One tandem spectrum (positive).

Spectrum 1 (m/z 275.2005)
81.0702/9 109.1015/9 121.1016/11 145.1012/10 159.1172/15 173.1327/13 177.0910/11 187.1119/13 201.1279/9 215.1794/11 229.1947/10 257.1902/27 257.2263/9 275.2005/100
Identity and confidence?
The ion is C18H27O2+. Elutes at 644 s.
Peak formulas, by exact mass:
  275.2005: C18H27O2+ precursor
  257.1902: C18H25O+ (loss of H2O)
  215.1794: C16H23+ (loss of C2H4O2)
  201.1279: C14H17O+ (loss of C4H10O)
  187.1119: C13H15O+ (loss of C5H12O)
  177.0910: C11H13O2+ (loss of C7H14)
  173.1327: C13H17+
  159.1172: C12H15+
  121.1016: C9H13+
  109.1015: C8H13+
  81.0702: C6H9+

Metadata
Source given for the study: environmental samples
MS platform: Q Exactive
Preparation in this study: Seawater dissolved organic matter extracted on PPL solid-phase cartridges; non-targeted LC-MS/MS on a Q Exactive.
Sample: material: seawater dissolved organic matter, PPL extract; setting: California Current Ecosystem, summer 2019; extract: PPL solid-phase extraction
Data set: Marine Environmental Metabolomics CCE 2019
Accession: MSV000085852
